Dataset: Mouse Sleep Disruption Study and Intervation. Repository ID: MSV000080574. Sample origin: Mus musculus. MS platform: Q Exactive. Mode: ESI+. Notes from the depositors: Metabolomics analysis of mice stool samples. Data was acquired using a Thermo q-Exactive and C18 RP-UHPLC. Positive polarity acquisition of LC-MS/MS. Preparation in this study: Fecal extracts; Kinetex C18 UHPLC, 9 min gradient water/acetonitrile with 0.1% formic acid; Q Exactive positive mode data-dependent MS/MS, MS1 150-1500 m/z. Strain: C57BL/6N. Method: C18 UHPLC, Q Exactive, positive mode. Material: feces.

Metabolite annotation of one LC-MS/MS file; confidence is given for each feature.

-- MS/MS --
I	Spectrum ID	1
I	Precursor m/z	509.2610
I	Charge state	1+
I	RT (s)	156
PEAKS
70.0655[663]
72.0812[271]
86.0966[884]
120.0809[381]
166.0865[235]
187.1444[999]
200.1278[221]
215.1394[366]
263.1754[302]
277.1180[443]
Ion C24H37N4O8+, likely [M+H]+ of C24H36N4O8; structure open. (p = 0.95).
Peaks: 277.1180 C14H17N2O4+; 263.1754 C15H23N2O2+; 215.1394 C10H19N2O3+; 200.1278 C10H18NO3+; 187.1444 C9H19N2O2+; 166.0865 C9H12NO2+; 86.0966 C5H12N+; 72.0812 C4H10N+; 70.0655 C4H8N+

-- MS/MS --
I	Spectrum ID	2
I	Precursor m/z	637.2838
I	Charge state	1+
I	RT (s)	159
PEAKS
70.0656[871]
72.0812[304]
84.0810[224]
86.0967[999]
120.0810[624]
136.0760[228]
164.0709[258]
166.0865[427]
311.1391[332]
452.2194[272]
Ion C33H41N4O9+, likely [M+H]+ of C33H40N4O9; structure open. Class: Tetrapyrroles and derivatives. (p = 0.92).
Peaks: 452.2194 C25H30N3O5+ (C8H11NO4 lost); 311.1391 C18H19N2O3+; 166.0865 C9H12NO2+; 164.0709 C9H10NO2+; 136.0760 C8H10NO+; 86.0967 C5H12N+; 84.0810 C5H10N+; 72.0812 C4H10N+; 70.0656 C4H8N+

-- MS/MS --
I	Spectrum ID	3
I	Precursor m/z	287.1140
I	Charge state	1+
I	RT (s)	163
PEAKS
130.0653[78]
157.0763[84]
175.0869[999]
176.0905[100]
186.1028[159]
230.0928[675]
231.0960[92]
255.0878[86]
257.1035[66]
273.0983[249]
Ion C14H15N4O3+, likely [M+H]+ of C14H14N4O3; structure open. Class: Pteridines and derivatives. (p = 0.95).
Peaks: 273.0983 C13H13N4O3+ (CH2 lost); 257.1035 C13H13N4O2+ (CH2O lost); 255.0878 C13H11N4O2+ (CH4O lost); 230.0928 C12H12N3O2+ (C2H3NO lost); 186.1028 C11H12N3+ (C3H3NO3 lost); 175.0869 C10H11N2O+ (C4H4N2O2 lost); 157.0763 C10H9N2+ (C4H6N2O3 lost); 130.0653 C9H8N+ (C5H7N3O3 lost)
Structure candidates for C14H14N4O3 [M+H]+, most likely first: 10-(methoxymethyl)-7,8-dimethylbenzo[g]pteridine-2,4-dione, COCn1c2nc(=O)[nH]c(=O)c-2nc2cc(C)c(C)cc21: 32%; 10-(2-hydroxyethyl)-7,8-dimethylbenzo[g]pteridine-2,4-dione, Cc1cc2nc3c(=O)[nH]c(=O)nc-3n(CCO)c2cc1C: 8%; COCn1c(=O)nc(O)c2nc3cc(C)c(C)cc3nc21 (in silico): 4%; Cc1cc2c(cc1C)[n+]([O-])c1c(=O)n(C)c(=O)nc-1n2C: 3%; something else: 53%

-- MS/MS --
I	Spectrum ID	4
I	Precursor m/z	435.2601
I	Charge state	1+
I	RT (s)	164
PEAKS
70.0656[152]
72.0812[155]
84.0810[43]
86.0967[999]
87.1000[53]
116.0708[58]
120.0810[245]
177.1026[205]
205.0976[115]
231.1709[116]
Ion C22H35N4O5+, likely [M+H]+ of C22H34N4O5; structure open. Class: Polypeptides. (p = 0.97).
Peaks: 231.1709 C11H23N2O3+; 205.0976 C11H13N2O2+; 177.1026 C10H13N2O+; 116.0708 C5H10NO2+; 86.0967 C5H12N+; 84.0810 C5H10N+; 72.0812 C4H10N+; 70.0656 C4H8N+

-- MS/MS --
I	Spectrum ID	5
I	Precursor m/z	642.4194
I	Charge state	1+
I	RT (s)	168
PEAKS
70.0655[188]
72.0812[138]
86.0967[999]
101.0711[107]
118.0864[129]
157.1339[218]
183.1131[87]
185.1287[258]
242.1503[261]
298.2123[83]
Ion C30H56N7O8+, likely [M+H]+ of C30H55N7O8; structure open. Class: Carboxylic acids and derivatives. (p = 0.96).
Peaks: 298.2123 C15H28N3O3+; 242.1503 C11H20N3O3+; 185.1287 C9H17N2O2+; 183.1131 C9H15N2O2+; 157.1339 C8H17N2O+; 118.0864 C5H12NO2+; 101.0711 C4H9N2O+; 86.0967 C5H12N+; 72.0812 C4H10N+; 70.0655 C4H8N+

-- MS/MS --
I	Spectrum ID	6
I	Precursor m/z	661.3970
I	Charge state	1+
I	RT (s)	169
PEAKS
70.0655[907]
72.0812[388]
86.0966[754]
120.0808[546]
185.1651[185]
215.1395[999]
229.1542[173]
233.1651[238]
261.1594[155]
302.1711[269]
The ion is C33H53N6O8+. Class: Polypeptides. (p = 0.99).
Peaks: 302.1711 C13H24N3O5+; 261.1594 C15H21N2O2+; 233.1651 C14H21N2O+; 229.1542 C11H21N2O3+; 215.1395 C10H19N2O3+; 185.1651 C10H21N2O+; 86.0966 C5H12N+; 72.0812 C4H10N+; 70.0655 C4H8N+

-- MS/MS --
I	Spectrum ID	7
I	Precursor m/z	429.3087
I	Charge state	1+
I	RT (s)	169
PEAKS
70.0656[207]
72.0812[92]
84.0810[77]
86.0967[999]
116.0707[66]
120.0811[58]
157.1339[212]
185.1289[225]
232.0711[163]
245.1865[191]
Ion C21H41N4O5+, likely [M+H]+ of C21H40N4O5; structure open. Class: Polypeptides. (p = 0.98).
Peaks: 245.1865 C12H25N2O3+ (C9H16N2O2 lost); 185.1289 C9H17N2O2+; 157.1339 C8H17N2O+; 116.0707 C5H10NO2+; 86.0967 C5H12N+; 84.0810 C5H10N+; 72.0812 C4H10N+; 70.0656 C4H8N+

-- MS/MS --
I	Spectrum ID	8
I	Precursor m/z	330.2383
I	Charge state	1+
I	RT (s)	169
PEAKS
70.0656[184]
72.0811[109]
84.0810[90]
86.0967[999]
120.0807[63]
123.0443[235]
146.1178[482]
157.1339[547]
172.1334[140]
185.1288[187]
Ion C16H32N3O4+, likely [M+H]+ of C16H31N3O4; structure open. Class: Polypeptides. (p = 0.99).
Peaks: 185.1288 C9H17N2O2+ (C7H15NO2 lost); 172.1334 C9H18NO2+ (C7H14N2O2 lost); 157.1339 C8H17N2O+ (C8H15NO3 lost); 146.1178 C7H16NO2+ (C9H16N2O2 lost); 123.0443 C7H7O2+; 86.0967 C5H12N+; 84.0810 C5H10N+; 72.0811 C4H10N+; 70.0656 C4H8N+

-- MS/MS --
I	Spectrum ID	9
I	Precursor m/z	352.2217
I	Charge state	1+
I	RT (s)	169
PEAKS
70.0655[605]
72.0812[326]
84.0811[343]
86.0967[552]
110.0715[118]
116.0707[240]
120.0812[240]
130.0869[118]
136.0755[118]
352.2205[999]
Ion C16H31N3NaO4+, likely [M+Na]+ of C16H31N3O4; structure open. Class: Polypeptides. Another ion of the same compound would help confirm this. (p = 0.92).
Peaks: 352.2205 C16H31N3NaO4+ precursor; 136.0755 C8H10NO+; 130.0869 C6H12NO2+; 116.0707 C5H10NO2+; 110.0715 C5H8N3+; 86.0967 C5H12N+; 84.0811 C5H10N+; 72.0812 C4H10N+; 70.0655 C4H8N+

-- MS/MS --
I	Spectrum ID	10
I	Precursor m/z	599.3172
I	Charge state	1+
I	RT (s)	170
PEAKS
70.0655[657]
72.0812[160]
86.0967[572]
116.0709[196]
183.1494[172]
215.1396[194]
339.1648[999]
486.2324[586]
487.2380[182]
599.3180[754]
Ion C28H44N6NaO7+, likely [M+Na]+ of C28H44N6O7; structure open. Class: Polypeptides. (p = 0.95).
Peaks: 599.3180 C28H44N6NaO7+ precursor; 486.2324 C22H33N5NaO6+ (C6H11NO lost); 339.1648 C13H24N4NaO5+; 215.1396 C10H19N2O3+; 183.1494 C10H19N2O+; 116.0709 C5H10NO2+; 86.0967 C5H12N+; 72.0812 C4H10N+; 70.0655 C4H8N+

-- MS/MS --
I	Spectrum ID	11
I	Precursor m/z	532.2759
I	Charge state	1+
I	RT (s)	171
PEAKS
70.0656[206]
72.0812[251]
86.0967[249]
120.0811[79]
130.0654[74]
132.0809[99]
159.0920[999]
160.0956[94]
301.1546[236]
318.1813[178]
Ion C26H38N5O7+, likely [M+H]+ of C26H37N5O7; structure open. Class: Polypeptides. (p = 0.92).
Peaks: 318.1813 C17H24N3O3+; 301.1546 C17H21N2O3+; 159.0920 C10H11N2+; 132.0809 C9H10N+; 130.0654 C9H8N+; 86.0967 C5H12N+; 72.0812 C4H10N+; 70.0656 C4H8N+
Structure candidates for C26H37N5O7 [M+H]+, most likely first: CCC(C)C(NC(=O)C(Cc1c[nH]c2ccccc12)NC(=O)C(CC(=O)O)NC(=O)C(N)C(C)C)C(=O)O (in silico): 8%; CC(C)CC(NC(=O)C(Cc1c[nH]c2ccccc12)NC(=O)C(CC(=O)O)NC(=O)C(N)C(C)C)C(=O)O (in silico): 4%; something else: 88%

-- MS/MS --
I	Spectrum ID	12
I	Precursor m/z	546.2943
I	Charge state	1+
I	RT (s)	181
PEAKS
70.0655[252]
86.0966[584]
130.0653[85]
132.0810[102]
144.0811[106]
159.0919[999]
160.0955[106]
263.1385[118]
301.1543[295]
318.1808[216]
Ion C27H40N5O7+, likely [M+H]+ of C27H39N5O7; structure open. Class: Polypeptides. (p = 0.98).
Peaks: 318.1808 C17H24N3O3+; 301.1543 C17H21N2O3+; 263.1385 C14H19N2O3+; 159.0919 C10H11N2+; 144.0811 C10H10N+; 132.0810 C9H10N+; 130.0653 C9H8N+; 86.0966 C5H12N+; 70.0655 C4H8N+

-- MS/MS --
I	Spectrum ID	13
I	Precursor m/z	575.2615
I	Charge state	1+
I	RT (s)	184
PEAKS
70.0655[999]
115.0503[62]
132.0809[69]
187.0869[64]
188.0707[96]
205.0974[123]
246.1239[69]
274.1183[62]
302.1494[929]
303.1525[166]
The ion is C30H35N6O6+. Class: Polypeptides. (p = 0.98).
Peaks: 302.1494 C16H20N3O3+; 274.1183 C14H16N3O3+; 246.1239 C13H16N3O2+; 205.0974 C11H13N2O2+; 188.0707 C11H10NO2+; 187.0869 C11H11N2O+; 132.0809 C9H10N+; 115.0503 C4H7N2O2+; 70.0655 C4H8N+

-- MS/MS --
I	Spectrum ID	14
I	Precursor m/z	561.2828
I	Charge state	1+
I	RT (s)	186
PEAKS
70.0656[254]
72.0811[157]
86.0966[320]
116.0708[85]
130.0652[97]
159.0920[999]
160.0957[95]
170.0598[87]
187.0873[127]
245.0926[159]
Ion C30H37N6O5+, likely [M+H]+ of C30H36N6O5; structure open. Class: Polypeptides. (p = 0.96).
Peaks: 245.0926 C13H13N2O3+; 187.0873 C11H11N2O+; 170.0598 C11H8NO+; 159.0920 C10H11N2+; 130.0652 C9H8N+; 116.0708 C5H10NO2+; 86.0966 C5H12N+; 72.0811 C4H10N+; 70.0656 C4H8N+

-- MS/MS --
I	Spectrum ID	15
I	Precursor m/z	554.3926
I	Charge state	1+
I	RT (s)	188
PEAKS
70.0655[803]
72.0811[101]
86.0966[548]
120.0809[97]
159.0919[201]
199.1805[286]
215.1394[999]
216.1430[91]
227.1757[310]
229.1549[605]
Ion C28H52N5O6+, likely [M+H]+ of C28H51N5O6; structure open. Class: Polypeptides. (p = 0.97).
Peaks: 229.1549 C11H21N2O3+; 227.1757 C12H23N2O2+; 215.1394 C10H19N2O3+; 199.1805 C11H23N2O+; 159.0919 C10H11N2+; 86.0966 C5H12N+; 72.0811 C4H10N+; 70.0655 C4H8N+

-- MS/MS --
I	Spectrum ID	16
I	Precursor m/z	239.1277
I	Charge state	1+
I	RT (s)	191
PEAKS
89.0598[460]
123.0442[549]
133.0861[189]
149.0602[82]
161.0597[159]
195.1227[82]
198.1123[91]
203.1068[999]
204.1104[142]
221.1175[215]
Ion C13H19O4+, likely [M+H]+ of C13H18O4; structure open. (p = 0.93).
Peaks: 221.1175 C13H17O3+ (H2O lost); 203.1068 C13H15O2+ (2 H2O lost); 161.0597 C10H9O2+ (C3H10O2 lost); 149.0602 C9H9O2+ (C4H10O2 lost); 133.0861 C6H13O3+ (C7H6O lost); 123.0442 C7H7O2+ (C6H12O2 lost); 89.0598 C4H9O2+ (C9H10O2 lost)

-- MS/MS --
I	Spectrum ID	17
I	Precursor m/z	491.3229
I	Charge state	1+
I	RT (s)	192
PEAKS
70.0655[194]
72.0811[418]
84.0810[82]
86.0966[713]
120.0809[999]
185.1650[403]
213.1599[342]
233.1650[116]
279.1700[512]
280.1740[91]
Ion C26H43N4O5+, likely [M+H]+ of C26H42N4O5; structure open. Class: Polypeptides. (p = 0.97).
Peaks: 279.1700 C15H23N2O3+; 233.1650 C14H21N2O+; 213.1599 C11H21N2O2+; 185.1650 C10H21N2O+; 86.0966 C5H12N+; 84.0810 C5H10N+; 72.0811 C4H10N+; 70.0655 C4H8N+

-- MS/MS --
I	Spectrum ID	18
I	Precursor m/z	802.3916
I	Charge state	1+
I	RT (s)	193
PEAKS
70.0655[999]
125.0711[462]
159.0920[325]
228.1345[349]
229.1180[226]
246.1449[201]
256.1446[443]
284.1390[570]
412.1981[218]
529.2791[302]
Ion C40H52N9O9+, likely [M+H]+ of C40H51N9O9; structure open. (p = 0.91).
Peaks: 284.1390 C16H18N3O2+; 256.1446 C15H18N3O+; 246.1449 C10H20N3O4+; 229.1180 C10H17N2O4+; 228.1345 C10H18N3O3+; 159.0920 C10H11N2+; 125.0711 C6H9N2O+; 70.0655 C4H8N+
Structure candidates for C40H51N9O9 [M+H]+, most likely first: CC(C)C(NC(=O)C(CCC(N)=O)NC(=O)C(Cc1c[nH]c2ccccc12)NC(=O)C1CCCN1C(=O)C(Cc1c[nH]c2ccccc12)NC(=O)C(N)CO)C(=O)O (in silico): 12%; something else: 88%

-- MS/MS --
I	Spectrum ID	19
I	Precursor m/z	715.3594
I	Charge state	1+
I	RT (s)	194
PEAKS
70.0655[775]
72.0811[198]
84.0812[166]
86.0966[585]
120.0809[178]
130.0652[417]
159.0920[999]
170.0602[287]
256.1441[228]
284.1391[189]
Ion C37H47N8O7+, likely [M+H]+ of C37H46N8O7; structure open. (p = 0.96).
Peaks: 284.1391 C16H18N3O2+; 256.1441 C15H18N3O+; 170.0602 C11H8NO+; 159.0920 C10H11N2+; 130.0652 C9H8N+; 86.0966 C5H12N+; 84.0812 C5H10N+; 72.0811 C4H10N+; 70.0655 C4H8N+

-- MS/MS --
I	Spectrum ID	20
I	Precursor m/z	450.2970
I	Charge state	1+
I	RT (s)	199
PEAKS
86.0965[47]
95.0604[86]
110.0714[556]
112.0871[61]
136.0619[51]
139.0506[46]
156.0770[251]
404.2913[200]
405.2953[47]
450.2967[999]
Ion C24H40N3O5+, likely [M+H]+ of C24H39N3O5; structure open. Class: Carboxylic acids and derivatives. (p = 0.75).
Peaks: 450.2967 C24H40N3O5+ precursor; 404.2913 C23H38N3O3+ (CH2O2 lost); 156.0770 C6H10N3O2+; 139.0506 C6H7N2O2+; 112.0871 C5H10N3+; 110.0714 C5H8N3+; 95.0604 C5H7N2+; 86.0965 C5H12N+

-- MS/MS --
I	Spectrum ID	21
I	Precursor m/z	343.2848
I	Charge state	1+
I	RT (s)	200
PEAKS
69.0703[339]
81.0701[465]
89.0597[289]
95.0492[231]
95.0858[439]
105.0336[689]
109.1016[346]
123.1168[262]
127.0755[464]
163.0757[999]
Formula C20H38O4 ([M+H]+), rings plus double bonds: 2. No structure assigned.
Peaks: 127.0755 C7H11O2+; 123.1168 C9H15+; 109.1016 C8H13+; 105.0336 C7H5O+; 95.0858 C7H11+; 95.0492 C6H7O+; 81.0701 C6H9+; 69.0703 C5H9+

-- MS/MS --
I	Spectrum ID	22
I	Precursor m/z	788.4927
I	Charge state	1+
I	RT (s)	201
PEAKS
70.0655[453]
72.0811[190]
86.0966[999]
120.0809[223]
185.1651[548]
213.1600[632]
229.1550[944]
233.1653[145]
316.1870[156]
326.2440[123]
Ion C40H66N7O9+, likely [M+H]+ of C40H65N7O9; structure open. Class: Polypeptides. (p = 0.98).
Peaks: 326.2440 C17H32N3O3+; 233.1653 C14H21N2O+; 229.1550 C11H21N2O3+; 213.1600 C11H21N2O2+; 185.1651 C10H21N2O+; 86.0966 C5H12N+; 72.0811 C4H10N+; 70.0655 C4H8N+

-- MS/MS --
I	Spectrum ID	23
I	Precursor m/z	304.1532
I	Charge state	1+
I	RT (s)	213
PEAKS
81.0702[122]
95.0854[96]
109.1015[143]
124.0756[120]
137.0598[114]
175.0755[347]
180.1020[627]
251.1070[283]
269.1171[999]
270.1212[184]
The ion is C17H22NO4+. (p = 1.00).
Peaks: 269.1171 C17H17O3+ (H2O + NH3 lost); 251.1070 C17H15O2+ (2 H2O + NH3 lost); 180.1020 C10H14NO2+ (C7H8O2 lost); 175.0755 C11H11O2+ (C6H11NO2 lost); 137.0598 C8H9O2+ (C9H13NO2 lost); 109.1015 C8H13+ (C9H9NO4 lost); 95.0854 C7H11+; 81.0702 C6H9+

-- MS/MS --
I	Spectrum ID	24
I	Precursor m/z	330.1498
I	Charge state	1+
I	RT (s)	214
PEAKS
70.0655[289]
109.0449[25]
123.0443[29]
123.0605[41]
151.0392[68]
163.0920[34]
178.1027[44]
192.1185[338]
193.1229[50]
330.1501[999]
Putatively Paroxetine (C19H20FNO3, [M+H]+): Fc1ccc(C2CCNCC2COc2ccc3c(c2)OCO3)cc1. Class: Piperidines.
Peaks: 330.1501 C19H21FNO3+ precursor; 192.1185 C12H15FN+ (C7H6O3 lost); 178.1027 C11H13FN+ (C8H8O3 lost); 163.0920 C11H12F+ (C8H9NO3 lost); 151.0392 C8H7O3+ (C11H14FN lost); 123.0605 C8H8F+; 123.0443 C7H7O2+; 109.0449 C7H6F+ fluorobenzyl; 70.0655 C4H8N+

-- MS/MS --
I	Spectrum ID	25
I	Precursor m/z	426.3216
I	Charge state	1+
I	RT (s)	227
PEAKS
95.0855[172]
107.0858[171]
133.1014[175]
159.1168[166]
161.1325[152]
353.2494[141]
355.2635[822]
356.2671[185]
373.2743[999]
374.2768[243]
The ion is C24H44NO5+. Class: Steroids and steroid derivatives. (p = 1.00).
Peaks: 373.2743 C24H37O3+ (2 H2O + NH3 lost); 355.2635 C24H35O2+ (H9NO3 lost); 161.1325 C12H17+; 159.1168 C12H15+; 133.1014 C10H13+; 107.0858 C8H11+; 95.0855 C7H11+

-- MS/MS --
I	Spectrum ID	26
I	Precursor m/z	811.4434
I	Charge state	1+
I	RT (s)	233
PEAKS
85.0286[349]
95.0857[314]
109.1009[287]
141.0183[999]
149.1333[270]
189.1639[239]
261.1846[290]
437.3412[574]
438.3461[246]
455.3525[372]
Spinasaponin B, CC1(C)CCC2(C(=O)O)CCC3(C)C(=CCC4C5(C)CCC(OC6OC(C(=O)O)C(O)C(OC7OC(CO)C(O)C(O)C7O)C6O)C(C)(CO)C5CCC43C)C2C1 or a close isomer (C42H66O15, [M+H]+). Class: Prenol lipids. (p = 0.91).
Peaks: 455.3525 C30H47O3+; 437.3412 C30H45O2+; 261.1846 C17H25O2+; 189.1639 C14H21+; 149.1333 C11H17+; 141.0183 C6H5O4+; 109.1009 C8H13+; 95.0857 C7H11+; 85.0286 C4H5O2+

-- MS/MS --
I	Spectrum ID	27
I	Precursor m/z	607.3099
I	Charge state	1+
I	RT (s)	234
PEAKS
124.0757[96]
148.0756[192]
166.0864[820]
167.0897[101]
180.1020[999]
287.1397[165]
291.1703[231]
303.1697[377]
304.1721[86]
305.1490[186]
The ion is C33H43N4O7+. Class: Tetrapyrroles and derivatives. (p = 0.97).
Peaks: 305.1490 C16H21N2O4+; 303.1697 C17H23N2O3+; 291.1703 C16H23N2O3+; 287.1397 C16H19N2O3+; 180.1020 C10H14NO2+; 166.0864 C9H12NO2+; 148.0756 C9H10NO+; 124.0757 C7H10NO+

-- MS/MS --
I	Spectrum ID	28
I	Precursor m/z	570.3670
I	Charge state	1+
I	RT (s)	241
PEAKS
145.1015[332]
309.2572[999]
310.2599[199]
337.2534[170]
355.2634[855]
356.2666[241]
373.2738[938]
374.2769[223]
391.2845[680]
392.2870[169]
Ion C30H52NO9+, likely [M+NH4]+ of C30H48O9; structure open. Class: Steroids and steroid derivatives. (p = 0.98).
Peaks: 391.2845 C24H39O4+ (C6H13NO5 lost); 373.2738 C24H37O3+ (C6H15NO6 lost); 309.2572 C23H33+; 145.1015 C11H13+

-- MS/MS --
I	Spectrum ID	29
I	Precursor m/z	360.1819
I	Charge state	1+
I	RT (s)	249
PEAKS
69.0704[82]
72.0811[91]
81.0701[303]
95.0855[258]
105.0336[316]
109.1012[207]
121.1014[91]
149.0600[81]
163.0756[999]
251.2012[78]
Ion C20H26NO5+, likely [M+NH4]+ of C20H22O5; structure open. Class: Benzene and substituted derivatives. (p = 0.94).
Peaks: 163.0756 C10H11O2+ (C10H15NO3 lost); 149.0600 C9H9O2+; 121.1014 C9H13+; 109.1012 C8H13+; 105.0336 C7H5O+; 95.0855 C7H11+; 81.0701 C6H9+; 69.0704 C5H9+
Structure candidates for C20H22O5 [M+NH4]+, most likely first: Di(propylene glycol) dibenzoate, CC(COCC(C)OC(=O)c1ccccc1)OC(=O)c1ccccc1: 30%; 2-(2-benzoyloxypropoxy)propyl benzoate, CC(COC(=O)c1ccccc1)OCC(C)OC(=O)c1ccccc1: 15%; 2-(1-benzoyloxypropan-2-yloxy)propyl benzoate, CC(COC(=O)c1ccccc1)OC(C)COC(=O)c1ccccc1: 6%; 3-(3-benzoyloxypropoxy)propyl benzoate, O=C(OCCCOCCCOC(=O)c1ccccc1)c1ccccc1: 5%; something else: 44%

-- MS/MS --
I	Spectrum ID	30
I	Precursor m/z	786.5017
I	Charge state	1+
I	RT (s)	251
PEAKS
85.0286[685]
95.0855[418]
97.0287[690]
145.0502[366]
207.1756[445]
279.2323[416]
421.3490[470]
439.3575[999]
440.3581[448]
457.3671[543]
Ion C41H72NO13+, likely [M+NH4]+ of C41H68O13; structure open. Class: Prenol lipids. (p = 0.98).
Peaks: 457.3671 C30H49O3+; 439.3575 C30H47O2+; 421.3490 C30H45O+; 279.2323 C18H31O2+; 207.1756 C14H23O+; 145.0502 C6H9O4+; 97.0287 C5H5O2+; 95.0855 C7H11+; 85.0286 C4H5O2+

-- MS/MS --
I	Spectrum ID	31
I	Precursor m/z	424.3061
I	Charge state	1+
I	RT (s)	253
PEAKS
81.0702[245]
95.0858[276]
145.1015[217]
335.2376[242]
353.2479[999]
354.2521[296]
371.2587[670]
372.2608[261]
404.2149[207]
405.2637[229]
Ion C24H42NO5+, likely [M+NH4]+ of C24H38O5; structure open. (p = 0.94).
Peaks: 371.2587 C24H35O3+ (2 H2O + NH3 lost); 353.2479 C24H33O2+ (H9NO3 lost); 335.2376 C24H31O+ (H11NO4 lost); 145.1015 C11H13+; 95.0858 C7H11+; 81.0702 C6H9+
Structure candidates for C24H38O5 [M+NH4]+, most likely first: 3beta,7alpha,12alpha-Trihydroxychol-5-en-24-oic Acid, CC(CCC(=O)O)C1CCC2C3C(O)C=C4CC(O)CCC4(C)C3CC(O)C12C: 13%; CC(CCC(=O)O)C1CCC2C3CCC4CC(O)CC(=O)C4(C)C3CC(O)C12C: 3%; something else: 84%

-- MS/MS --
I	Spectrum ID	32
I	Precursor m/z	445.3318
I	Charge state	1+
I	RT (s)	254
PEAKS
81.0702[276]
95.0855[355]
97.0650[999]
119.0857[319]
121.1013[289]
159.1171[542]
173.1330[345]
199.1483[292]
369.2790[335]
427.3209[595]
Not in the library, but it fragments like Alisol B 23-acetate (CC(=O)OC(CC(C)C1=C2CC(O)C3C4(C)CCC(=O)C(C)(C)C4CCC3(C)C2(C)CC1)C1OC1(C)C) offset by -70.0419 = -C4H6O. 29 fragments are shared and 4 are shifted. Ion C28H45O4+, neutral C28H44O4. The link is tentative.
Peaks: 199.1483 C15H19+; 173.1330 C13H17+; 159.1171 C12H15+; 121.1013 C9H13+; 119.0857 C9H11+; 97.0650 C6H9O+; 95.0855 C7H11+; 81.0702 C6H9+

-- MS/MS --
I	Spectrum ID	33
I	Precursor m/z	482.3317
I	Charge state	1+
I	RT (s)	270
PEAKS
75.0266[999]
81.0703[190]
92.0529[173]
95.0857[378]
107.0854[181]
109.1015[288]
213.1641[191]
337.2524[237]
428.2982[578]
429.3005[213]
Ion C27H48NO4S+, likely [M+H]+ of C27H47NO4S; structure open. Class: Steroids and steroid derivatives. (p = 0.93).
Peaks: 428.2982 C27H42NOS+ (3 H2O lost); 337.2524 C24H33O+ (C3H15NO3S lost); 213.1641 C16H21+; 109.1015 C8H13+; 107.0854 C8H11+; 95.0857 C7H11+; 92.0529 C3H10NS+; 81.0703 C6H9+; 75.0266 C3H7S+
Structure candidates for C27H47NO4S [M+H]+, most likely first: CSCCNC(=O)CCC(C)C1CCC2C3C(O)CC4CC(O)CCC4(C)C3CC(O)C12C: 45%; CSCCNC(=O)CCC(C)C1CCC2C3C(O)C(O)C4CC(O)CCC4(C)C3CCC12C: 14%; CSCCNC(=O)CCC(C)C1C(O)CC2C3C(O)CC4CC(O)CCC4(C)C3CCC21C (in silico): 3%; something else: 38%

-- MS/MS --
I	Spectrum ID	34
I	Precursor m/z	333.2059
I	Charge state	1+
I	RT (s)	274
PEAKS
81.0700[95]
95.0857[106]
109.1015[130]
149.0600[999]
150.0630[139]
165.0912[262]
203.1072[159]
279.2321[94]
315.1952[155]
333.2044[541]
The ion is C20H29O4+. (p = 0.99).
Peaks: 333.2044 C20H29O4+ precursor; 315.1952 C20H27O3+ (H2O lost); 203.1072 C13H15O2+ (C7H14O2 lost); 165.0912 C10H13O2+ (C10H16O2 lost); 149.0600 C9H9O2+ (C11H20O2 lost); 109.1015 C8H13+; 95.0857 C7H11+; 81.0700 C6H9+

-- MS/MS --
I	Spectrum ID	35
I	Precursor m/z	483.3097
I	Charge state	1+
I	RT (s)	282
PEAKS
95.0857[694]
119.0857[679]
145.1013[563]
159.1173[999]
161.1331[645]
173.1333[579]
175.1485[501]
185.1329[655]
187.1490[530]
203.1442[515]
The ion is C30H43O5+. (p = 0.99).
Peaks: 203.1442 C14H19O+; 187.1490 C14H19+; 185.1329 C14H17+; 175.1485 C13H19+; 173.1333 C13H17+; 161.1331 C12H17+; 159.1173 C12H15+; 145.1013 C11H13+; 119.0857 C9H11+; 95.0857 C7H11+

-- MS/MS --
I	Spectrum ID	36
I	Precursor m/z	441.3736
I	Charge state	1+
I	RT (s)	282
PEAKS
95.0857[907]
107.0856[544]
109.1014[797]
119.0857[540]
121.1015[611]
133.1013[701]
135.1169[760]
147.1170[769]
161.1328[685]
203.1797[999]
The ion is C30H49O2+. Class: Prenol lipids. (p = 1.00).
Peaks: 203.1797 C15H23+; 161.1328 C12H17+; 147.1170 C11H15+; 135.1169 C10H15+; 133.1013 C10H13+; 121.1015 C9H13+; 119.0857 C9H11+; 109.1014 C8H13+; 107.0856 C8H11+; 95.0857 C7H11+

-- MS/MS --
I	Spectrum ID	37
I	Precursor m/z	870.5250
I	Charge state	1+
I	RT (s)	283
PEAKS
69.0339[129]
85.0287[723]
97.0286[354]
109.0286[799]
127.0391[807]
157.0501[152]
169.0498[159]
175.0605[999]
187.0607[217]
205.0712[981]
Ion C45H76NO15+, likely [M+NH4]+ of C45H72O15; structure open. Class: Prenol lipids. (p = 0.91).
Peaks: 205.0712 C8H13O6+; 187.0607 C8H11O5+; 175.0605 C7H11O5+; 169.0498 C8H9O4+; 157.0501 C7H9O4+; 127.0391 C6H7O3+; 109.0286 C6H5O2+; 97.0286 C5H5O2+; 85.0287 C4H5O2+; 69.0339 C4H5O+

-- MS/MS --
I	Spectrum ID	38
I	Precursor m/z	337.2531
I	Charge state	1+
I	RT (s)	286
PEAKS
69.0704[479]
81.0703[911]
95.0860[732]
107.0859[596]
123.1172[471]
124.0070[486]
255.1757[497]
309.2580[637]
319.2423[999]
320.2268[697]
Best ion formula, uncertain: C24H33O+. (p = 0.55).
Peaks: 319.2423 C24H31+ (H2O lost); 309.2580 C23H33+ (CO lost); 255.1757 C18H23O+ (C6H10 lost); 123.1172 C9H15+; 107.0859 C8H11+; 95.0860 C7H11+; 81.0703 C6H9+; 69.0704 C5H9+
